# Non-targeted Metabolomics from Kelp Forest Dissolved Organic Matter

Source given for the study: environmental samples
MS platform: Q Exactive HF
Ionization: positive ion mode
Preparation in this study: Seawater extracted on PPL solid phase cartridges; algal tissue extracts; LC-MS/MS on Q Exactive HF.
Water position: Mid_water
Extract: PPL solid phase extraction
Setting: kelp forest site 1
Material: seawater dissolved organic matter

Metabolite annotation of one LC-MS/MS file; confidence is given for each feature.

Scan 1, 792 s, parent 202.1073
202.1074 45 (precursor);
156.1020 3;
130.0864 49 (C6H12NO2+);
84.0813 3;
73.0290 100 (C3H5O2+)
-> Ion formula C9H16NO4+; adduct and structure open. Likely class: Carboxylic acids and derivatives. Estimated probability 0.99.

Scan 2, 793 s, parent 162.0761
162.0760 5 (precursor);
116.0709 34 (C5H10NO2+);
73.0290 100 (C3H5O2+);
70.0658 10 (C4H8N+)
-> Ion formula C6H12NO4+; adduct and structure open. Estimated probability 0.99.

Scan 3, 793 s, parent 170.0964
170.0965 100 (precursor);
153.0700 1 (C12H9+);
114.1282 3;
93.0578 11 (C6H7N+•);
92.0500 13 (C6H6N+);
82.9262 1;
50.0066 1
-> Ion formula C12H12N+; adduct and structure open. Likely class: Benzene and substituted derivatives. Estimated probability 1.00.

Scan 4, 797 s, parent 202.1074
202.1074 41 (precursor);
156.1021 3;
130.0864 47 (C6H12NO2+);
84.0813 2;
73.0290 100 (C3H5O2+)
-> Ion formula C9H16NO4+; adduct and structure open. Likely class: Carboxylic acids and derivatives. Estimated probability 0.99.

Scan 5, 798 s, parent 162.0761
162.0764 5 (precursor);
116.0709 35 (C5H10NO2+);
73.0290 100 (C3H5O2+);
70.0658 11 (C4H8N+)
-> Ion formula C6H12NO4+; adduct and structure open. Estimated probability 0.99.

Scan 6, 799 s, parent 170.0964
170.0965 100 (precursor);
153.0703 1 (C12H9+);
136.1502 1;
114.1279 4;
99.0399 1;
93.0578 12 (C6H7N+•);
92.0499 11 (C6H6N+);
91.9588 1
-> Ion formula C12H12N+; adduct and structure open. Likely class: Benzene and substituted derivatives. Estimated probability 1.00.

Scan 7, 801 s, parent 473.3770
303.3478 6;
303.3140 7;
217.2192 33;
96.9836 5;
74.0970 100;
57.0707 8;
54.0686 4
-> No confident match or formula.

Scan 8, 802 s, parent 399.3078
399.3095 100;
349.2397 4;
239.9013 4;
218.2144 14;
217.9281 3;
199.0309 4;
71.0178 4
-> Unassigned.

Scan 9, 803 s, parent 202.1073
202.1074 47 (precursor);
156.1020 3;
130.0864 47 (C6H12NO2+);
84.0813 3;
73.0290 100 (C3H5O2+)
-> Ion formula C9H16NO4+; adduct and structure open. Likely class: Carboxylic acids and derivatives. Estimated probability 0.99.

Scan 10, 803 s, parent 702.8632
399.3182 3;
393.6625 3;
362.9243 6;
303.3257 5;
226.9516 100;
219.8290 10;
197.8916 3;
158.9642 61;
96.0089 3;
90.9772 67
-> Unassigned.

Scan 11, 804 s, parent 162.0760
162.0763 5 (precursor);
116.0709 36 (C5H10NO2+);
73.0290 100 (C3H5O2+);
70.0658 11 (C4H8N+)
-> Ion formula C6H12NO4+; adduct and structure open. Estimated probability 0.99.

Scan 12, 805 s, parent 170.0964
170.0965 100 (precursor);
153.0700 1 (C12H9+);
114.1280 3;
114.0559 1;
107.0620 1;
93.0577 11 (C6H7N+•);
92.0500 11 (C6H6N+)
-> Ion formula C12H12N+; adduct and structure open. Likely class: Benzene and substituted derivatives. Estimated probability 1.00.

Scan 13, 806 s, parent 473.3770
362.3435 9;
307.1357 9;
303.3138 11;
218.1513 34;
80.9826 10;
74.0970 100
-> Not annotated.

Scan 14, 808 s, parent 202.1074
202.1074 44 (precursor);
161.0823 3;
156.1015 2;
130.0864 48 (C6H12NO2+);
84.0814 3;
73.0290 100 (C3H5O2+)
-> Ion formula C9H16NO4+; adduct and structure open. Likely class: Carboxylic acids and derivatives. Estimated probability 0.99.

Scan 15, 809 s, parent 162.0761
162.0763 5 (precursor);
116.0709 34 (C5H10NO2+);
73.0290 100 (C3H5O2+);
70.0658 11 (C4H8N+)
-> Ion formula C6H12NO4+; adduct and structure open. Estimated probability 0.99.

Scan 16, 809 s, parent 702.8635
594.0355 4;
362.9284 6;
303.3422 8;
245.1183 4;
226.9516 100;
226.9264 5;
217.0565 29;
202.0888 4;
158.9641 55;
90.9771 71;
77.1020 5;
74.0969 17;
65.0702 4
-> Unknown.

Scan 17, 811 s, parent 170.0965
170.0965 100 (precursor);
153.0702 1 (C12H9+);
114.1281 4;
93.0578 12 (C6H7N+•);
92.8775 1;
92.0500 13 (C6H6N+);
85.8835 1
-> Ion formula C12H12N+; adduct and structure open. Likely class: Benzene and substituted derivatives. Estimated probability 1.00.

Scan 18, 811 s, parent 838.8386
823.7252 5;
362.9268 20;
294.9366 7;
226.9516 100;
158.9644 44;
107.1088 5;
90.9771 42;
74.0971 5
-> Unassigned.

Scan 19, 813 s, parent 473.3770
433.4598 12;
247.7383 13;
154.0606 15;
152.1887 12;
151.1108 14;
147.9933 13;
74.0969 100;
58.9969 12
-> No confident match or formula.

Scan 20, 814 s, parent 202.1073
202.1074 45 (precursor);
161.0818 3;
156.1016 2;
130.0864 47 (C6H12NO2+);
84.0812 3;
73.0290 100 (C3H5O2+)
-> Ion formula C9H16NO4+; adduct and structure open. Likely class: Carboxylic acids and derivatives. Estimated probability 0.99.

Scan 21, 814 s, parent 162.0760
162.0763 5 (precursor);
116.0709 36 (C5H10NO2+);
73.0290 100 (C3H5O2+);
70.0658 11 (C4H8N+)
-> Ion formula C6H12NO4+; adduct and structure open. Estimated probability 0.99.

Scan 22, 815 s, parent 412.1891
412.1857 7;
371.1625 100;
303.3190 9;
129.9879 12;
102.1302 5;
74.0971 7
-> Not annotated.
